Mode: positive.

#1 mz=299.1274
107.0491:862 "C7H7O+"
133.0651:363 "C9H9O+"
145.0647:269 "C10H9O+"
149.0602:49 "C9H9O2+"
159.0807:53 "C11H11O+"
161.0595:195 "C10H9O2+"
179.0701:76 "C10H11O3+"
187.0756:350 "C12H11O2+"
205.0866:85 "C12H13O3+ loss of C6H6O"
221.0954:54
239.1067:84 "C16H15O2+ loss of C2H4O2"
253.0850:144
257.0803:45
263.0804:44
263.1065:856 "C18H15O2+ loss of 2 H2O"
264.1100:79
264.9003:37
271.0970:84
281.0848:63
281.1163:999 "C18H17O3+ loss of H2O"
282.1212:87
299.1286:193 "C18H19O4+ (precursor)"
-> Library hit: Enterolactone; C18H18O4; [M+H]+; Oc1cccc(CC2COC(=O)C2Cc2cccc(O)c2)c1. Eluted at 3.3 min.

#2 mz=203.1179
81.0701:31
86.0966:216
133.1008:32
144.0807:999 "C10H10N+ loss of C2H5NO"
185.1318:41
186.0910:121 "C12H12NO+ loss of NH3"
-> C12H15N2O+; most likely C12H14N2O as [M+H]+. No structure assigned. Class: Indoles and derivatives. Confidence 0.97. Eluted at 3.3 min.
Structure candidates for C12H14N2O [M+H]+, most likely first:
  N-Acetyltryptamine, CC(=O)NCCc1c[nH]c2ccccc12 0.19
  not listed 0.81

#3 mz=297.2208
81.0699:46 "C6H9+"
85.0649:320 "C5H9O+"
93.0694:52 "C7H9+"
95.0852:86 "C7H11+"
105.0698:76 "C8H9+"
107.0853:61 "C8H11+"
119.0856:51 "C9H11+"
121.1011:55 "C9H13+"
131.0854:64 "C10H11+"
137.0956:44 "C9H13O+"
145.1010:80 "C11H13+"
147.1168:70 "C11H15+"
157.1008:63 "C12H13+"
158.9281:54
159.1172:53 "C12H15+"
171.1171:73 "C13H15+"
183.1172:49 "C14H15+"
185.1324:48 "C14H17+"
197.1313:78
204.9333:61
215.1424:82 "C15H19O+ loss of C6H10"
223.1482:59 "C17H19+ loss of C4H10O"
232.9278:296
239.1791:48 "C18H23+ loss of C3H6O"
250.9383:165
253.1956:162 "C19H25+ loss of C2H4O"
279.2108:286 "C21H27+ loss of H2O"
297.2206:999 "C21H29O+ (precursor)"
-> Ion formula C21H29O+; adduct and structure open. Class: Steroids and steroid derivatives. Confidence 0.96. Eluted at 3.3 min.
Structure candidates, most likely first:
  7-Dehydropregnenolone, CC(=O)C1CCC2C3=CC=C4CC(O)CCC4(C)C3CCC12C as [M+H-H2O]+ 0.26
  CC(=O)C1CCC2C3=CC=C4C=CCCC4(C)C3CCC12C as [M+H]+ 0.18
  not listed 0.56

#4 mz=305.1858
95.0856:64 "C7H11+"
108.0805:32
138.0914:134 "C8H12NO+"
166.0860:173 "C9H12NO2+"
180.1018:999 "C10H14NO2+"
245.1652:93 "C15H21N2O+ loss of C2H4O2"
305.1856:90 "C17H25N2O3+ (precursor)"
-> Ion formula C17H25N2O3+; adduct and structure open. Confidence 0.98. Eluted at 3.4 min.

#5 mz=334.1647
53.0564:55
107.0490:124 "C7H7O+"
119.0860:108 "C9H11+"
133.0647:535 "C9H9O+"
186.8461:84
187.0750:101 "C12H11O2+"
263.1059:121 "C18H15O2+ loss of H9NO3"
281.1172:999 "C18H17O3+ loss of 2 H2O + NH3"
-> Ion formula C18H24NO5+; adduct and structure open. Confidence 1.00. Eluted at 3.2 min.

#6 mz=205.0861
145.0647:999 "C10H9O+ loss of C2H4O2"
146.0684:57
159.0805:173 "C11H11O+ loss of CH2O2"
187.0753:288 "C12H11O2+ loss of H2O"
205.0858:332 "C12H13O3+ (precursor)"
-> Ion formula C12H13O3+; adduct and structure open. Confidence 1.00. Eluted at 3.3 min.

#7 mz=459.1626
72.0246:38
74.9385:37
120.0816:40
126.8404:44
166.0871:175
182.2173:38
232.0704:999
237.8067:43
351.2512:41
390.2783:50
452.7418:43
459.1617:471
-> Unknown. Eluted at 3.3 min.

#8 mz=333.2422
76.8949:57
81.0701:115 "C6H9+"
85.0652:92 "C5H9O+"
93.0703:66 "C7H9+"
95.0853:54 "C7H11+"
105.0702:91 "C8H9+"
121.1019:103 "C9H13+"
135.1165:65 "C10H15+"
147.1170:82 "C11H15+"
149.1326:79 "C11H17+"
157.1015:75 "C12H13+"
253.1949:117 "C19H25+ loss of C2H8O3"
259.2430:65
271.2047:84 "C19H27O+ loss of C2H6O2"
279.2099:104 "C21H27+ loss of 3 H2O"
297.2212:427 "C21H29O+ loss of 2 H2O"
315.2310:325 "C21H31O2+ loss of H2O"
333.2431:999 "C21H33O3+ (precursor)"
-> Ion formula C21H33O3+; adduct and structure open. Class: Steroids and steroid derivatives. Confidence 1.00. Eluted at 3.3 min.

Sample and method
Sample origin: Rattus
Mass spectrometer: Q Exactive
Preparation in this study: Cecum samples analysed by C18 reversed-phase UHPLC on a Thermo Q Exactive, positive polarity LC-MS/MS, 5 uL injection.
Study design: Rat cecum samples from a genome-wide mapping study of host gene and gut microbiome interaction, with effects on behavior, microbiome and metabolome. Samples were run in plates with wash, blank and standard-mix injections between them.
Material: cecum
Method: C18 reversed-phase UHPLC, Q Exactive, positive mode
Data set: SEED - Rat Cecum
Keywords: SEED, CMI, rat, cecum
Repository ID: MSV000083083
